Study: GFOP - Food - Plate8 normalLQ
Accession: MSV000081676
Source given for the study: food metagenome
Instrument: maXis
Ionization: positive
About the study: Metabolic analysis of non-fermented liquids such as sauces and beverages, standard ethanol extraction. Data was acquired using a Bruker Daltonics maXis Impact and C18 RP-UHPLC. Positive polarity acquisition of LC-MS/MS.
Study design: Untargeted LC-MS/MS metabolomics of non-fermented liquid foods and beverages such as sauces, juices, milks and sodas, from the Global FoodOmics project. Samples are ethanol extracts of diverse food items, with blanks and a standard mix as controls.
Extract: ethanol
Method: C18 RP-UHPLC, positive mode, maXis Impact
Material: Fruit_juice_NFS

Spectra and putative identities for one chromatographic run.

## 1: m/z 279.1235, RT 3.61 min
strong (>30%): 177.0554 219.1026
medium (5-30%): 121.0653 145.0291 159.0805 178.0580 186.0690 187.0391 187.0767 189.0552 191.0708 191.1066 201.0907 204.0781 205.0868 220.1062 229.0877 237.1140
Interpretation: C15H19O5+; most likely C15H18O5 as [M+H]+. No structure assigned. (p = 0.79).
Peak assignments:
  121.0653 C8H9O+ (C7H10O4 lost)
  145.0291 C9H5O2+ (C6H14O3 lost)
  159.0805 C11H11O+ (C4H8O4 lost)
  177.0554 C10H9O3+ (C5H10O2 lost)
  187.0767 C12H11O2+ (C3H8O3 lost)
  189.0552 C11H9O3+ (C4H10O2 lost)
  191.0708 C11H11O3+ (C4H8O2 lost)
  191.1066 C12H15O2+ (C3H4O3 lost)
  204.0781 C12H12O3+•
  205.0868 C12H13O3+ (C3H6O2 lost)
  219.1026 C13H15O3+ (C2H4O2 lost)
  229.0877 C14H13O3+ (CH6O2 lost)
  237.1140 C13H17O4+ (C2H2O lost)

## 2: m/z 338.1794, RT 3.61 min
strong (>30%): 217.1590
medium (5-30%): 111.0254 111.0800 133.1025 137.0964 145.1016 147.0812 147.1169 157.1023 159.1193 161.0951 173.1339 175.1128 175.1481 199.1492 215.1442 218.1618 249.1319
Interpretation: The ion is C18H28NO3S+. (p = 0.98).
Peak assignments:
  111.0800 C7H11O+
  133.1025 C10H13+
  137.0964 C9H13O+
  145.1016 C11H13+ (C7H15NO3S lost)
  147.0812 C10H11O+ (C8H17NO2S lost)
  147.1169 C11H15+ (C7H13NO3S lost)
  157.1023 C12H13+ (C6H15NO3S lost)
  173.1339 C13H17+ (C5H11NO3S lost)
  175.1128 C12H15O+ (C6H13NO2S lost)
  175.1481 C13H19+ (C5H9NO3S lost)
  199.1492 C15H19+ (C3H9NO3S lost)
  215.1442 C15H19O+ (C3H9NO2S lost)
  217.1590 C15H21O+ (C3H7NO2S lost)
  249.1319 C15H21OS+ (C3H7NO2 lost)

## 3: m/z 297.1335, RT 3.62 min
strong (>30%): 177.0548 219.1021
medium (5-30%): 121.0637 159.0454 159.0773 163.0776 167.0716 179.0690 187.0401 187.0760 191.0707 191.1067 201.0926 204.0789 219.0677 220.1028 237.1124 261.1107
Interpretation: C15H21O6+; most likely C15H20O6 as [M+H]+. No structure assigned. (p = 0.92).
Peak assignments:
  159.0454 C10H7O2+ (C5H14O4 lost)
  167.0716 C9H11O3+ (C6H10O3 lost)
  177.0548 C10H9O3+ (C5H12O3 lost)
  187.0760 C12H11O2+ (C3H10O4 lost)
  191.0707 C11H11O3+ (C4H10O3 lost)
  191.1067 C12H15O2+ (C3H6O4 lost)
  201.0926 C13H13O2+ (C2H8O4 lost)
  204.0789 C12H12O3+•
  219.1021 C13H15O3+ (C2H6O3 lost)
  237.1124 C13H17O4+ (C2H4O2 lost)

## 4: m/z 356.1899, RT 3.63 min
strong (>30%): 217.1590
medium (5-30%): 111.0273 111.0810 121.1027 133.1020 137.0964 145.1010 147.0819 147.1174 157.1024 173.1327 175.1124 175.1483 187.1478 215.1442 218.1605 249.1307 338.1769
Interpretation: The ion is C18H30NO4S+. (p = 0.93).
Peak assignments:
  111.0273 C6H7S+
  111.0810 C7H11O+
  121.1027 C9H13+
  133.1020 C10H13+
  137.0964 C9H13O+
  145.1010 C11H13+
  147.0819 C10H11O+
  147.1174 C11H15+
  157.1024 C12H13+ (C6H17NO4S lost)
  173.1327 C13H17+ (C5H13NO4S lost)
  175.1124 C12H15O+ (C6H15NO3S lost)
  175.1483 C13H19+ (C5H11NO4S lost)
  215.1442 C15H19O+ (C3H11NO3S lost)
  217.1590 C15H21O+ (C3H9NO3S lost)
  249.1307 C15H21OS+ (C3H9NO3 lost)

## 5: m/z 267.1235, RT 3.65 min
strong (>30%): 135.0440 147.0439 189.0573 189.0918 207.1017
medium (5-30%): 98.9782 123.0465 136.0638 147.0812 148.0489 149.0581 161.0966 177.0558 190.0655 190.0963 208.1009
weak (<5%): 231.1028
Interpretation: C14H19O5+; most likely C14H18O5 as [M+H]+. No structure assigned. Class: Coumarans. (p = 0.97).
Possible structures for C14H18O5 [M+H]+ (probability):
  CC(C)(O)C1Cc2c(ccc(CCC(=O)O)c2O)O1: 0.33
  CC1(C)Oc2cc(O)c(CCC(=O)O)cc2CC1O: 0.08
  CC(C)(O)C1Cc2ccc(CCC(=O)O)c(O)c2O1: 0.05
  CC(C)(O)C1Cc2cc(CCC(=O)O)c(O)cc2O1 (in silico): 0.04
  not listed: 0.50
Peak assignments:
  135.0440 C8H7O2+ (C6H12O3 lost)
  147.0439 C9H7O2+ (C5H12O3 lost)
  147.0812 C10H11O+ (C4H8O4 lost)
  161.0966 C11H13O+ (C3H6O4 lost)
  177.0558 C10H9O3+ (C4H10O2 lost)
  189.0918 C12H13O2+ (C2H6O3 lost)
  207.1017 C12H15O3+ (C2H4O2 lost)
  231.1028 C14H15O3+ (2 H2O lost)

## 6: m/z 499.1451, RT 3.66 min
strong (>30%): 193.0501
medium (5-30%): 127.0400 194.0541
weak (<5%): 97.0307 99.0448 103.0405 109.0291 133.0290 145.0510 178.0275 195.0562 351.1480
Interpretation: The ion is C22H27O13+. Class: Coumarins and derivatives. (p = 0.97).
Peak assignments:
  127.0400 C6H7O3+
  193.0501 C10H9O4+

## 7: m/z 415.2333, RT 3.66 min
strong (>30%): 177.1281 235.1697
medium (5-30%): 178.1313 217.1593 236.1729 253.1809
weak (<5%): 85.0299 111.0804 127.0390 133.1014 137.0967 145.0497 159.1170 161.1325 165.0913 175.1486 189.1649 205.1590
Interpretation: Level 3: related to the [M+H]+ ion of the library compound, CC(=O)CCC1=C(C)C(OC2OC(CO)C(O)C(O)C2O)C(O)CC1(C)C, with +C2H2 (+26.0157 Da). So [M+H]+ of C21H34O8. The link is tentative.
Peak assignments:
  111.0804 C7H11O+
  127.0390 C6H7O3+
  133.1014 C10H13+
  137.0967 C9H13O+
  159.1170 C12H15+
  161.1325 C12H17+
  165.0913 C10H13O2+
  175.1486 C13H19+
  177.1281 C12H17O+
  189.1649 C14H21+
  217.1593 C15H21O+ (C6H14O7 lost)
  235.1697 C15H23O2+ (C6H12O6 lost)
  253.1809 C15H25O3+ (C6H10O5 lost)

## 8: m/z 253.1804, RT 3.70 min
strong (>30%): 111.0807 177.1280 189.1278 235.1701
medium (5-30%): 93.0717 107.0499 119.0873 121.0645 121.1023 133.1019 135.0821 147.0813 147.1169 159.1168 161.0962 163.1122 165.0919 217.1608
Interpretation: The ion is C15H25O3+. (p = 1.00) Co-elutes with 7, which gives this ion as a fragment: possibly formed in the source.
Peak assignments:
  107.0499 C7H7O+ (C8H18O2 lost)
  111.0807 C7H11O+ (C8H14O2 lost)
  121.0645 C8H9O+ (C7H16O2 lost)
  121.1023 C9H13+ (C6H12O3 lost)
  133.1019 C10H13+ (C5H12O3 lost)
  147.1169 C11H15+ (C4H10O3 lost)
  159.1168 C12H15+ (C3H10O3 lost)
  163.1122 C11H15O+ (C4H10O2 lost)
  165.0919 C10H13O2+ (C5H12O lost)
  177.1280 C12H17O+ (C3H8O2 lost)
  189.1278 C13H17O+ (C2H8O2 lost)
  217.1608 C15H21O+ (2 H2O lost)
  235.1701 C15H23O2+ (H2O lost)

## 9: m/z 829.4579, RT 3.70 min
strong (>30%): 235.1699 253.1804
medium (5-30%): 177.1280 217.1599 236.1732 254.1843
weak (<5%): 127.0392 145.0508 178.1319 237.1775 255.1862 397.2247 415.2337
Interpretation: The ion is C42H69O16+. (p = 0.95).
Peak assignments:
  145.0508 C6H9O4+
  177.1280 C12H17O+
  217.1599 C15H21O+
  235.1699 C15H23O2+
  253.1804 C15H25O3+
  415.2337 C21H35O8+

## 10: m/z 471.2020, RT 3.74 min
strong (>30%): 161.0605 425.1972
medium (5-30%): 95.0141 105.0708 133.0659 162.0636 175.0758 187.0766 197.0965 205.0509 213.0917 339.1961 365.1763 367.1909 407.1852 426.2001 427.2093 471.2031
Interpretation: Level 3: C26H30O8 | [M+H]+ | Limonin or isomer | CC1(C)OC2CC(=O)OCC23C1CC(=O)C1(C)C3CCC2(C)C(c3ccoc3)OC(=O)C3OC321. Compound class: Lipids and lipid-like molecules / Prenol lipids.
Peak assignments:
  95.0141 C5H3O2+
  105.0708 C8H9+
  133.0659 C9H9O+
  161.0605 C10H9O2+
  175.0758 C11H11O2+
  187.0766 C12H11O2+
  197.0965 C14H13O+
  205.0509 C11H9O4+
  213.0917 C14H13O2+
  339.1961 C22H27O3+ (C4H4O5 lost)
  365.1763 C23H25O4+ (C3H6O4 lost)
  367.1909 C23H27O4+ (C3H4O4 lost)
  407.1852 C25H27O5+ (CH2O2 + H2O lost)
  425.1972 C25H29O6+ (CH2O2 lost)
  471.2031 precursor

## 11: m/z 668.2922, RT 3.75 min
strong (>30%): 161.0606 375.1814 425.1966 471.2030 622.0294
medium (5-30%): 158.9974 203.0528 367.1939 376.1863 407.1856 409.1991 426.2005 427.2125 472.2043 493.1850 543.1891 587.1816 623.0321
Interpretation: C32H46NO14+; most likely C32H42O14 as [M+NH4]+. No structure assigned. (p = 0.98).
Possible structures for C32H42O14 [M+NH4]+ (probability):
  CC1(C)OC2CC(=O)OCC23C1CC(=O)C1(C)C3CCC(C)(C(OC2OC(CO)C(O)C(O)C2O)c2ccoc2)C12OC2C(=O)O: 0.47
  Ichangin 4-glucoside, CC(C)(O)C1CC(=O)C2(C)C(CCC3(C)C(c4ccoc4)OC(=O)C4OC432)C12COC(=O)CC2OC1OC(CO)C(O)C(O)C1O: 0.08
  not listed: 0.45
Peak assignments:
  161.0606 C10H9O2+
  375.1814 C21H27O6+
  425.1966 C25H29O6+
  427.2125 C25H31O6+
  471.2030 C26H31O8+ (C6H15NO6 lost)

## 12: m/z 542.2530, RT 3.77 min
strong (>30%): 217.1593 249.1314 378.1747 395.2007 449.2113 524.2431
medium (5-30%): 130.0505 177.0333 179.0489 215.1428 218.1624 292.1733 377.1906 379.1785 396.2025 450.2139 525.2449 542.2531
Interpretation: C25H40N3O8S+; most likely C25H39N3O8S as [M+H]+. No structure assigned. Class: Carboxylic acids and derivatives. (p = 0.92).
Peak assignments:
  130.0505 C5H8NO3+
  217.1593 C15H21O+
  249.1314 C15H21OS+
  292.1733 C17H26NOS+
  377.1906 C20H29N2O3S+ (C5H11NO5 lost)
  378.1747 C20H28NO4S+ (C5H12N2O4 lost)
  395.2007 C20H31N2O4S+ (C5H9NO4 lost)
  449.2113 C23H33N2O5S+ (C2H7NO3 lost)
  524.2431 C25H38N3O7S+ (H2O lost)
  542.2531 precursor

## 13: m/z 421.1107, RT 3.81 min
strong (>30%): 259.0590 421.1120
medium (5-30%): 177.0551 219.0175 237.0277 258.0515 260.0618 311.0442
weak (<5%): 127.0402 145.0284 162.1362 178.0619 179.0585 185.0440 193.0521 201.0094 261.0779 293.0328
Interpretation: C18H22NaO10+; most likely C18H22O10 as [M+Na]+. No structure assigned. Class: Organooxygen compounds. Another ion of the same compound would help confirm this. (p = 0.91).
Peak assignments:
  127.0402 C6H7O3+
  145.0284 C9H5O2+
  177.0551 C10H9O3+
  258.0515 C12H11NaO5+•
  259.0590 C12H12NaO5+ (C6H10O5 lost)
  261.0779 C14H13O5+ (C4H9NaO5 lost)
  421.1120 precursor

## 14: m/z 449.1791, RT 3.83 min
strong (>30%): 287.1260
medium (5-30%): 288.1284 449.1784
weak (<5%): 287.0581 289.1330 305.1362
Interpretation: C21H30NaO9+; most likely C21H30O9 as [M+Na]+. No structure assigned. (p = 0.93).
Peak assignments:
  287.1260 C15H20NaO4+ (C6H10O5 lost)
  449.1784 precursor

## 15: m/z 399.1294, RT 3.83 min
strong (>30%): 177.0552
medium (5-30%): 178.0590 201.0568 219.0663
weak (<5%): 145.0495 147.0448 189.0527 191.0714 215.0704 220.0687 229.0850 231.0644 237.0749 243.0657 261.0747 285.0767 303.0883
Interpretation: C18H23O10+; most likely C18H22O10 as [M+H]+. No structure assigned. Class: Organooxygen compounds. (p = 0.98).
Possible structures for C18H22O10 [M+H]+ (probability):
  Picraquassioside A, COc1c(CCC(=O)O)c(OC2OC(CO)C(O)C(O)C2O)cc2occc12: 0.07
  COc1cc2occc2c(OC2OC(CO)C(O)C(O)C2O)c1CCC(=O)O: 0.04
  not listed: 0.89
Peak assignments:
  177.0552 C10H9O3+
  219.0663 C12H11O4+ (C6H12O6 lost)

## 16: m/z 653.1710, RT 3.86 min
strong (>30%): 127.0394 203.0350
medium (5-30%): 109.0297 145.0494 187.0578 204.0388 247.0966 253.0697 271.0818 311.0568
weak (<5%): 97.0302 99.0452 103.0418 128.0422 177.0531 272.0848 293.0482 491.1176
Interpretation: C29H33O17+; most likely C29H32O17 as [M+H]+. No structure assigned. Class: Saccharolipids. (p = 0.97).
Peak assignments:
  109.0297 C6H5O2+
  127.0394 C6H7O3+
  145.0494 C6H9O4+
  203.0350 C11H7O4+
  247.0966 C14H15O4+
  271.0818 C12H15O7+
  311.0568 C17H11O6+

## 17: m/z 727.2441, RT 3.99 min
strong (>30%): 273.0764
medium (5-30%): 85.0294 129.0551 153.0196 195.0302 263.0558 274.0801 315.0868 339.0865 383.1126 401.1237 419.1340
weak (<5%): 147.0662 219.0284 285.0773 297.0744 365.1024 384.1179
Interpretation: C33H43O18+; most likely C33H42O18 as [M+H]+. No structure assigned. Class: Flavonoids. (p = 0.99).
Possible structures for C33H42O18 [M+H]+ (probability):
  Naringin 6''-rhamnoside, CC1OC(OCC2OC(Oc3cc(O)c4c(c3)OC(c3ccc(O)cc3)CC4=O)C(OC3OC(C)C(O)C(O)C3O)C(O)C2O)C(O)C(O)C1O: 0.16
  CC1OC(OC2C(OC3C(Oc4cc(O)c5c(c4)OC(c4ccc(O)cc4)CC5=O)OC(CO)C(O)C3O)OC(C)C(O)C2O)C(O)C(O)C1O (in silico): 0.04
  not listed: 0.80
Peak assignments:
  85.0294 C4H5O2+
  129.0551 C6H9O3+
  147.0662 C6H11O4+
  153.0196 C7H5O4+
  195.0302 C9H7O5+
  219.0284 C11H7O5+
  263.0558 C13H11O6+
  273.0764 C15H13O5+
  315.0868 C17H15O6+
  339.0865 C19H15O6+
  365.1024 C21H17O6+
  383.1126 C21H19O7+
  401.1237 C21H21O8+
  419.1340 C21H23O9+

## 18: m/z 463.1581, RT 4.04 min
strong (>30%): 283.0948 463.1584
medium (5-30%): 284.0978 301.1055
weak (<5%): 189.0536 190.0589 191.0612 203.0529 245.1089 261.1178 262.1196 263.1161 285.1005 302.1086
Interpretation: C21H28NaO10+; most likely C21H28O10 as [M+Na]+. No structure assigned. (p = 0.96).
Possible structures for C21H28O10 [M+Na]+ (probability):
  COc1ccc2ccc(=O)oc2c1CC(O)C(C)(C)OC1OC(CO)C(O)C(O)C1O: 0.18
  not listed: 0.82
Peak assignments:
  189.0536 C9H10NaO3+
  203.0529 C6H12NaO6+
  283.0948 C15H16NaO4+ (C6H12O6 lost)
  301.1055 C15H18NaO5+ (C6H10O5 lost)
  463.1584 precursor

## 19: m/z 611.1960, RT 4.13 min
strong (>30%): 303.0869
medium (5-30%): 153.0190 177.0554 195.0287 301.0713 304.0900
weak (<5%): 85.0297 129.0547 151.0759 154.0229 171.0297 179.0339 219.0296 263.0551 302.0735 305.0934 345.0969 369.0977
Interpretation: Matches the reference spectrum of Hesperidin. Formula C28H34O15, ion [M+H]+, structure COc1ccc(C2CC(=O)c3c(O)cc(OC4OC(COC5OC(C)C(O)C(O)C5O)C(O)C(O)C4O)cc3O2)cc1O. Alternative with the same formula: Neohesperidin (COc1ccc(C2CC(=O)c3c(O)cc(OC4OC(CO)C(O)C(O)C4OC4OC(C)C(O)C(O)C4O)cc3O2)cc1O). Belongs to Phenylpropanoids and polyketides > Flavonoids.
Peak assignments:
  85.0297 C4H5O2+
  129.0547 C6H9O3+
  151.0759 C9H11O2+
  153.0190 C7H5O4+
  171.0297 C7H7O5+
  177.0554 C10H9O3+
  179.0339 C9H7O4+
  195.0287 C9H7O5+
  219.0296 C11H7O5+
  263.0551 C13H11O6+
  301.0713 C16H13O6+
  303.0869 C16H15O6+
  345.0969 C18H17O7+
  369.0977 C20H17O7+

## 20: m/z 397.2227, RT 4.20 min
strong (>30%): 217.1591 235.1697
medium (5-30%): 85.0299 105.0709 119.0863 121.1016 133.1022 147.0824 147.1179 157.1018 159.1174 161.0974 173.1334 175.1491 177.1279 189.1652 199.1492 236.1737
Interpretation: C21H33O7+; most likely C21H32O7 as [M+H]+. No structure assigned. (p = 0.97).
Peak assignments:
  105.0709 C8H9+
  119.0863 C9H11+
  121.1016 C9H13+
  133.1022 C10H13+
  147.1179 C11H15+
  157.1018 C12H13+
  159.1174 C12H15+
  161.0974 C11H13O+
  173.1334 C13H17+
  175.1491 C13H19+
  177.1279 C12H17O+
  189.1652 C14H21+
  199.1492 C15H19+ (C6H14O7 lost)
  217.1591 C15H21O+ (C6H12O6 lost)
  235.1697 C15H23O2+ (C6H10O5 lost)

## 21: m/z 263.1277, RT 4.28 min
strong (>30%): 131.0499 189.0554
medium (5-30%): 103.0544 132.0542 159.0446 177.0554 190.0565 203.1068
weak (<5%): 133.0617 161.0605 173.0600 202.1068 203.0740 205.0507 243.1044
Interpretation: C15H19O4+; most likely C15H18O4 as [M+H]+. No structure assigned. Class: Coumarins and derivatives. (p = 1.00).
Possible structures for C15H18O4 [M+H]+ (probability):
  Osthol, COc1ccc2ccc(=O)oc2c1CCC(C)(C)O: 0.10
  COc1ccc2ccc(=O)oc2c1CC(O)C(C)C (in silico): 0.07
  not listed: 0.83
Peak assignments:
  103.0544 C8H7+ (C7H12O4 lost)
  131.0499 C9H7O+ (C6H12O3 lost)
  159.0446 C10H7O2+ (C5H12O2 lost)
  161.0605 C10H9O2+ (C5H10O2 lost)
  177.0554 C10H9O3+ (C5H10O lost)
  189.0554 C11H9O3+ (C4H10O lost)
  203.1068 C13H15O2+ (C2H4O2 lost)

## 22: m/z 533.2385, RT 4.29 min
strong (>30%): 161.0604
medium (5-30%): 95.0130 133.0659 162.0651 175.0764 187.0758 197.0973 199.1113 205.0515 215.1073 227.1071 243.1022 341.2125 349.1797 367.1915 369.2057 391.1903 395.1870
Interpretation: C28H37O10+; most likely C28H36O10 as [M+H]+. No structure assigned. (p = 0.97).
Possible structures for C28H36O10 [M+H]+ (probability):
  Nomilinic acid, CC(=O)OC(CC(=O)O)C1(C)C(C(C)(C)O)CC(=O)C2(C)C1CCC1(C)C(c3ccoc3)OC(=O)C3OC312: 0.48
  CC(=O)OC(C)(C)C1C(=O)CC2(C)C(CCC3(C)C(c4ccoc4)OC(=O)C4OC432)C1(C)C(O)CC(=O)O: 0.06
  CC(=O)OC1CC2C(C)(C)OC(=O)CC(O)C2(C)C2C(O)CC3(C)C(c4ccoc4)OC(=O)C4OC43C12C: 0.05
  not listed: 0.41
Peak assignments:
  95.0130 C5H3O2+
  133.0659 C9H9O+
  161.0604 C10H9O2+
  175.0764 C11H11O2+
  187.0758 C12H11O2+
  197.0973 C14H13O+
  205.0515 C11H9O4+
  215.1073 C14H15O2+
  227.1071 C15H15O2+
  243.1022 C15H15O3+
  341.2125 C22H29O3+ (C6H8O7 lost)
  349.1797 C23H25O3+ (C5H12O7 lost)
  367.1915 C23H27O4+ (C5H10O6 lost)
  369.2057 C23H29O4+ (C5H8O6 lost)
  391.1903 C25H27O4+ (C3H10O6 lost)
  395.1870 C24H27O5+ (C4H10O5 lost)

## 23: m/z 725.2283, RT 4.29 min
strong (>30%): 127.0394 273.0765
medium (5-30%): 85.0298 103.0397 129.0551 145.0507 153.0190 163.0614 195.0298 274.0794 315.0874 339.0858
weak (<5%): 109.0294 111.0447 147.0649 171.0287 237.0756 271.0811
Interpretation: Melitidin, C33H40O18, [M+H]+, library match (level 2). SMILES CC1OC(OC2C(Oc3cc(O)c4c(c3)OC(c3ccc(O)cc3)CC4=O)OC(COC(=O)CC(C)(O)CC(=O)O)C(O)C2O)C(O)C(O)C1O Regioisomers cannot be ruled out by MS2. Class: Phenylpropanoids and polyketides > Flavonoids.
Peak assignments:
  103.0397 C4H7O3+
  109.0294 C6H5O2+
  111.0447 C6H7O2+
  127.0394 C6H7O3+
  129.0551 C6H9O3+
  145.0507 C6H9O4+
  147.0649 C6H11O4+
  153.0190 C7H5O4+
  163.0614 C6H11O5+
  171.0287 C7H7O5+
  195.0298 C9H7O5+
  237.0756 C12H13O5+
  271.0811 C12H15O7+
  273.0765 C15H13O5+
  315.0874 C17H15O6+
  339.0858 C19H15O6+

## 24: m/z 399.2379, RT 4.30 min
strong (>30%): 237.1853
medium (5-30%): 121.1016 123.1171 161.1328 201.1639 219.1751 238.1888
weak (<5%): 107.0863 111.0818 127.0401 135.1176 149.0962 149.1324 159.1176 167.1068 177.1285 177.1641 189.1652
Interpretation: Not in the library, but it fragments like Megastigm-5-en-4-one 9-glucoside (CC1=C(CCC(C)OC2OC(CO)C(O)C(O)C2O)C(C)(C)CCC1=O) offset by +26.0157 = +C2H2. Ion C21H35O7+, neutral C21H34O7. Reads as C2H2 more (two carbons and a double bond). The formula is firmer than the structure.
Peak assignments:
  107.0863 C8H11+
  111.0818 C7H11O+
  121.1016 C9H13+
  123.1171 C9H15+
  127.0401 C6H7O3+
  135.1176 C10H15+
  149.0962 C10H13O+
  149.1324 C11H17+
  159.1176 C12H15+
  161.1328 C12H17+
  177.1641 C13H21+
  201.1639 C15H21+ (C6H14O7 lost)
  219.1751 C15H23O+ (C6H12O6 lost)
  237.1853 C15H25O2+ (C6H10O5 lost)

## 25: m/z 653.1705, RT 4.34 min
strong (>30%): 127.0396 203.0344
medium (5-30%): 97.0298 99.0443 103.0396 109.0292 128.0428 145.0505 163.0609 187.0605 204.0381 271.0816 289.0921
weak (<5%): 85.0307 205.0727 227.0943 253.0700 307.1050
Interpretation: The ion is C29H33O17+. Class: Saccharolipids. (p = 0.99).
Peak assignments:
  97.0298 C5H5O2+
  99.0443 C5H7O2+
  103.0396 C4H7O3+
  109.0292 C6H5O2+
  127.0396 C6H7O3+
  145.0505 C6H9O4+
  163.0609 C6H11O5+
  187.0605 C8H11O5+
  203.0344 C11H7O4+
  271.0816 C12H15O7+
  289.0921 C12H17O8+

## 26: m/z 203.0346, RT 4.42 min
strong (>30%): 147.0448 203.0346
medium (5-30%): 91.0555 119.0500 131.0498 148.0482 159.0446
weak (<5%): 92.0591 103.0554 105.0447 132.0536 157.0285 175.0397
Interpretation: The ion is C11H7O4+. Class: Coumarins and derivatives. (p = 1.00).
Peak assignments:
  119.0500 C8H7O+ (C3O3 lost)
  131.0498 C9H7O+ (C2O3 lost)
  147.0448 C9H7O2+ (C2O2 lost)
  159.0446 C10H7O2+ (CO2 lost)
  203.0346 precursor

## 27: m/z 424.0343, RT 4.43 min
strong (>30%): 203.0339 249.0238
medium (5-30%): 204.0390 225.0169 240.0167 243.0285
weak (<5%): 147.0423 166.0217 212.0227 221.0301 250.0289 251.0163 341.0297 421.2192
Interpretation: Not annotated.

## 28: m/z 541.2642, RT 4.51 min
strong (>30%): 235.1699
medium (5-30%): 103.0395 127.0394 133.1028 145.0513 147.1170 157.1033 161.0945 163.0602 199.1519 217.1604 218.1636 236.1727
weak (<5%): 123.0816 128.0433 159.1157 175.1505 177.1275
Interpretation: The ion is C27H41O11+. (p = 0.99).
Peak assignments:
  103.0395 C4H7O3+
  123.0816 C8H11O+
  127.0394 C6H7O3+
  147.1170 C11H15+
  163.0602 C6H11O5+
  177.1275 C12H17O+
  217.1604 C15H21O+
  235.1699 C15H23O2+

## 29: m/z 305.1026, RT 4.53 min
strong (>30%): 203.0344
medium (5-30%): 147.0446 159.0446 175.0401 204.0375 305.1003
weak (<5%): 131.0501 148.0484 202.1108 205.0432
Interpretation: Putatively Oxypeucedanin (C16H16O6, [M+H]+): c1coc2cc3oc(=O)ccc3c(OCC(O)C(C)(C)O)c12. Class: Phenylpropanoids and polyketides / Coumarins and derivatives.
Peak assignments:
  131.0501 C9H7O+ (C7H10O5 lost)
  147.0446 C9H7O2+ (C7H10O4 lost)
  159.0446 C10H7O2+ (C6H10O4 lost)
  175.0401 C10H7O3+ (C6H10O3 lost)
  203.0344 C11H7O4+ (*Oc1c2ccoc2cc2oc(=O)ccc12)
  305.1003 precursor
